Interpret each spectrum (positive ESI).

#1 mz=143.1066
strong (>30%): 71.0494 [C4H7O+ loss of C4H8O] 84.9597 85.0648 [C5H9O+ loss of C3H6O] 107.0854 [C8H11+ loss of 2 H2O] 125.0960 [C8H13O+ loss of H2O]
medium (5-30%): 55.0547 [C4H7+ loss of C4H8O2] 73.0650 [C4H9O+ loss of C4H6O] 83.0856 [C6H11+ loss of C2H4O2] 97.1011 [C7H13+ loss of CH2O2] 143.1066 [C8H15O2+ precursor]
Ion formula C8H15O2+; adduct and structure open. Confidence 1.00. Observed at 1.0 min.

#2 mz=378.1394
strong (>30%): 140.0467 [C7H8O3+•] 155.0702 [C8H11O3+] 199.0600 [C9H11O5+]
medium (5-30%): 85.0285 [C4H5O2+] 95.0491 [C6H7O+] 123.0441 [C7H7O2+] 180.0873 [C6H14NO5+] 181.0494 [C9H9O4+]
weak (<5%): 145.0499 [C6H9O4+] 200.0644
[M+NH4]+ of C15H20O10: Glucosyringic acid, COc1cc(C(=O)O)cc(OC)c1OC1OC(CO)C(O)C(O)C1O, or an isomer much like it. Confidence 0.94. Observed at 0.8 min.
Possible structures for C15H20O10 [M+NH4]+ (probability): Glucosyringic acid, COc1cc(C(=O)O)cc(OC)c1OC1OC(CO)C(O)C(O)C1O (0.40); Benzoic acid + 1O, 2MeO, O-Hex, COc1cc(C(=O)OC2OC(CO)C(O)C(O)C2O)cc(OC)c1O (0.12); none of these (0.48)

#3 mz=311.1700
strong (>30%): 73.0286 [C3H5O2+] 89.0597 [C4H9O2+] 133.0858 [C6H13O3+]
medium (5-30%): 110.0713 156.0767 177.1126 [C8H17O4+] 239.1486 [C10H23O6+ loss of C3H4O2] 266.1860 283.1750 [C12H27O7+ loss of CO]
weak (<5%): 181.0836
Ion C13H27O8+, likely [M+H]+ of C13H26O8; structure open. Likely class: Carboxylic acids and derivatives. Confidence 0.97. Observed at 1.0 min.
Possible structures for C13H26O8 [M+H]+ (probability): O=COCCOCCOCCOCCOCCOCCO (0.58); O=C(O)CCOCCOCCOCCOCCOCCO (0.03); none of these (0.39)

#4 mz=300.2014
strong (>30%): 89.0597 [C4H9O2+] 133.0858 [C6H13O3+] 283.1747 [C12H27O7+ loss of NH3]
medium (5-30%): 87.0440 [C4H7O2+] 177.1119 195.1227 [C8H19O5+]
weak (<5%): 70.0655 72.0810 86.0966 239.1485
[M+NH4]+ of C12H26O7: Hexaethylene glycol, OCCOCCOCCOCCOCCOCCO. Confidence 0.94. Observed at 1.1 min.
Possible structures for C12H26O7 [M+NH4]+ (probability): Hexaethylene glycol, OCCOCCOCCOCCOCCOCCO (0.94); none of these (0.06)

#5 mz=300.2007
strong (>30%): 89.0597 [C4H9O2+] 133.0858 [C6H13O3+] 283.1747 [C12H27O7+ loss of NH3]
medium (5-30%): 87.0441 [C4H7O2+] 177.1120
weak (<5%): 70.0655 86.0965 116.0707 239.1494 [C10H23O6+ loss of C2H7NO]
[M+NH4]+ of C12H26O7: Hexaethylene glycol, OCCOCCOCCOCCOCCOCCO. Confidence 0.94. Observed at 0.9 min.
Possible structures for C12H26O7 [M+NH4]+ (probability): Hexaethylene glycol, OCCOCCOCCOCCOCCOCCO (0.94); none of these (0.06)

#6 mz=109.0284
strong (>30%): 81.0336 [C5H5O+ loss of CO] 87.0041 109.0284 [C6H5O2+ precursor]
medium (5-30%): 53.0391 [C4H5+ loss of C2O2] 79.0544 81.0700 86.0065 96.0092
weak (<5%): 77.9989 82.0368
Ion formula C6H5O2+; adduct and structure open. Confidence 1.00. Observed at 0.7 min.
Possible structures (probability): 1,4-benzoquinone, O=C1C=CC(=O)C=C1 as [M+H]+ (0.27); 5-Hydroxymethyl-2-furancarboxaldehyde, O=Cc1ccc(CO)o1 as [M+H-H2O]+ (0.10); 1,2-Benzoquinone, O=C1C=CC=CC1=O as [M+H]+ (0.06); none of these (0.57)

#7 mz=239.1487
strong (>30%): 89.0597 [C4H9O2+] 133.0859 [C6H13O3+]
medium (5-30%): 73.0286 [C3H5O2+] 105.0335 [C7H5O+] 195.1226 [C8H19O5+ loss of C2H4O] 239.1486 [C10H23O6+ precursor]
weak (<5%): 87.0440 107.0703 163.0753 177.1121 [C8H17O4+ loss of C2H6O2]
Ion formula C10H23O6+; adduct and structure open. Confidence 1.00. Observed at 0.8 min.

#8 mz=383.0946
strong (>30%): 383.0948 [C15H20NaO10+ precursor]
medium (5-30%): 73.0287 [C3H5O2+] 89.0596 [C4H9O2+] 127.0389 [C6H7O3+] 133.0857 [C6H13O3+] 185.0420 [C6H10NaO5+] 221.0426 [C9H10NaO5+]
weak (<5%): 145.0488 [C6H9O4+] 189.0437 251.1134
Ion C15H20NaO10+, likely [M+Na]+ of C15H20O10; structure open. Confidence 0.97. Observed at 0.8 min.
Possible structures for C15H20O10 [M+Na]+ (probability): Benzoic acid + 1O, 2MeO, O-Hex, COc1cc(C(=O)OC2OC(CO)C(O)C(O)C2O)cc(OC)c1O (0.04); Glucosyringic acid, COc1cc(C(=O)O)cc(OC)c1OC1OC(CO)C(O)C(O)C1O (0.04); COc1cc(C(=O)OC2OC(CO)C(O)C(O)C2O)cc(O)c1OC (0.03); none of these (0.89)

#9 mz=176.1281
strong (>30%): 97.0648 [C6H9O+ loss of C2H9NO2] 141.0909 [C8H13O2+ loss of H2O + NH3]
medium (5-30%): 81.0700 [C6H9+ loss of C2H9NO3] 87.0441 [C4H7O2+ loss of C4H11NO] 99.0804 [C6H11O+ loss of C2H7NO2] 123.0803 [C8H11O+ loss of 2 H2O + NH3] 125.0024 128.9507 146.9613
weak (<5%): 95.0854 [C7H11+ loss of CH7NO3]
Ion C8H18NO3+, likely [M+NH4]+ of C8H14O3; structure open. Confidence 0.96. Observed at 1.0 min.
Possible structures for C8H14O3 [M+NH4]+ (probability): 5-ethyl-5-[(1R)-1-hydroxyethyl]oxolan-2-one, CCC1(C(C)O)CCC(=O)O1 (0.05); 4-ethyl-5-oxohexanoic acid, CCC(CCC(=O)O)C(C)=O (0.05); 6-(1-hydroxyethyl)-5-methyloxan-2-one, CC(O)C1OC(=O)CCC1C (0.04); none of these (0.86)

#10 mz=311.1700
strong (>30%): 73.0286 [C3H5O2+] 89.0597 [C4H9O2+] 133.0859 [C6H13O3+]
medium (5-30%): 177.1109 239.1481 [C10H23O6+ loss of C3H4O2] 283.1752 [C12H27O7+ loss of CO]
weak (<5%): 70.0657 107.0703 195.1230
Ion C13H27O8+, likely [M+H]+ of C13H26O8; structure open. Confidence 0.98. Observed at 0.8 min.
Possible structures for C13H26O8 [M+H]+ (probability): O=COCCOCCOCCOCCOCCOCCO (0.58); O=C(O)CCOCCOCCOCCOCCOCCO (0.03); none of these (0.39)

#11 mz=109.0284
strong (>30%): 81.0336 [C5H5O+ loss of CO] 87.0040 109.0284 [C6H5O2+ precursor]
medium (5-30%): 53.0391 [C4H5+ loss of C2O2] 56.9652 79.0544 81.0700 86.0064 96.0092
weak (<5%): 77.9989
Ion formula C6H5O2+; adduct and structure open. Confidence 1.00. Observed at 1.0 min.
Possible structures (probability): 1,4-benzoquinone, O=C1C=CC(=O)C=C1 as [M+H]+ (0.27); 5-Hydroxymethyl-2-furancarboxaldehyde, O=Cc1ccc(CO)o1 as [M+H-H2O]+ (0.10); 1,2-Benzoquinone, O=C1C=CC=CC1=O as [M+H]+ (0.06); none of these (0.57)

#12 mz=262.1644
strong (>30%): 86.0965 87.0441 [C4H7O2+] 98.0600 99.0441 [C5H7O2+] 116.0704 127.0755 [C7H11O2+] 181.0858 [C10H13O3+ loss of C2H11NO2] 199.0967 [C10H15O4+ loss of C2H9NO] 244.1541 [C12H22NO4+ loss of H2O]
medium (5-30%): 262.1651 [C12H24NO5+ precursor]
Ion formula C12H24NO5+; adduct and structure open. Confidence 0.99. Observed at 0.7 min.

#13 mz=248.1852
strong (>30%): 85.0648 [C5H9O+] 167.1066 [C10H15O2+ loss of C2H11NO2] 185.1171 [C10H17O3+ loss of C2H9NO]
medium (5-30%): 86.0965 95.0854 [C7H11+] 107.0857 [C8H11+] 111.0804 [C7H11O+] 121.1010 [C9H13+] 124.0868 195.1020
Ion formula C12H26NO4+; adduct and structure open. Confidence 0.99. Observed at 1.0 min.

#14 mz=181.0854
strong (>30%): 85.0284 [C4H5O2+ loss of C6H8O] 95.0490 [C6H7O+ loss of C4H6O2] 99.0440 [C5H7O2+ loss of C5H6O] 121.0648 [C8H9O+ loss of C2H4O2] 123.0438 [C7H7O2+ loss of C3H6O] 127.0390 [C6H7O3+ loss of C4H6] 135.0804 [C9H11O+ loss of CH2O2] 136.0756 163.0753 [C10H11O2+ loss of H2O] 181.0849 [C10H13O3+ precursor]
The ion is best explained as C10H13O3+. Possibly an in-source product of scan 12. Observed at 0.7 min.

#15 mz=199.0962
strong (>30%): 95.0491 [C6H7O+] 123.0440 [C7H7O2+ loss of C3H8O2] 140.0467 [C7H8O3+•]
medium (5-30%): 74.0966 85.0285 [C4H5O2+] 99.0440 [C5H7O2+] 135.0804 [C9H11O+ loss of CH2O2 + H2O] 153.0909 [C9H13O2+ loss of CH2O2] 155.0702 [C8H11O3+ loss of C2H4O] 164.0705
Ion C10H15O4+, likely [M+H]+ of C10H14O4; structure open. Confidence 0.93. Observed at 0.9 min.

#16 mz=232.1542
strong (>30%): 85.0285 [C4H5O2+] 232.1535 [C11H22NO4+ precursor]
medium (5-30%): 86.0965 [C5H12N+] 97.0647 [C6H9O+] 99.0441 [C5H7O2+] 128.1072 [C7H14NO+] 173.0809 [C8H13O4+ loss of C3H9N] 197.0809 214.1438 [C11H20NO3+ loss of H2O] 215.0914
[M+H]+ of CAR 4:0, C11H21NO4 (rule-based lipid annotation). Observed at 0.7 min.

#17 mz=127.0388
strong (>30%): 81.0336 [C5H5O+ loss of CH2O2] 109.0283 [C6H5O2+ loss of H2O]
medium (5-30%): 84.9597 127.0388 [C6H7O3+ precursor]
weak (<5%): 69.0337 [C4H5O+ loss of C2H2O2] 110.0316
Ion formula C6H7O3+; adduct and structure open. Confidence 1.00. Observed at 0.7 min.

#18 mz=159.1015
strong (>30%): 97.0647 [C6H9O+ loss of C2H6O2] 141.0909 [C8H13O2+ loss of H2O]
medium (5-30%): 81.0700 [C6H9+ loss of C2H6O3] 95.0855 [C7H11+ loss of CH2O2 + H2O] 99.0803 [C6H11O+ loss of C2H4O2] 113.9636 123.0803 [C8H11O+ loss of 2 H2O]
weak (<5%): 55.9348 98.0680 128.9506
Ion C8H15O3+, likely [M+H]+ of C8H14O3; structure open. Confidence 0.97. Observed at 1.0 min.

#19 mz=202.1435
strong (>30%): 86.0601 [C4H8NO+] 87.0441 [C4H7O2+] 125.0597 [C7H9O2+ loss of C3H11NO] 184.1332 [C10H18NO2+ loss of H2O] 185.0809
medium (5-30%): 99.0439 [C5H7O2+] 116.1069 [C6H14NO+ loss of C4H6O2] 149.0598 167.0703 202.1436 [C10H20NO3+ precursor]
Ion C10H20NO3+, likely [M+H]+ of C10H19NO3; structure open. Confidence 0.92. Observed at 0.9 min.

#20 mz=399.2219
strong (>30%): 73.0286 [C3H5O2+] 89.0597 [C4H9O2+] 133.0858 [C6H13O3+]
medium (5-30%): 70.0654 129.0548 [C6H9O3+] 177.1120 [C8H17O4+] 184.0737
weak (<5%): 87.0439 104.1072 327.2007
Ion C17H35O10+, likely [M+H]+ of C17H34O10; structure open. Confidence 0.92. Observed at 1.1 min.
Possible structures for C17H34O10 [M+H]+ (probability): O=COCCOCCOCCOCCOCCOCCOCCOCCO (in silico) (0.17); O=C(O)CCOCCOCCOCCOCCOCCOCCOCCO (0.15); none of these (0.68)

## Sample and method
Source given for the study: environmental samples
MS platform: Q Exactive
Preparation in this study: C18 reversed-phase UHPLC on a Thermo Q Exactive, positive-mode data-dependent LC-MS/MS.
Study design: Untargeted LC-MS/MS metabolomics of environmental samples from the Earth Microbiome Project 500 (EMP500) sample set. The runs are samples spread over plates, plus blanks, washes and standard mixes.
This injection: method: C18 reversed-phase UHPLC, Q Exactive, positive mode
Title: EMP 500 Metabolomics
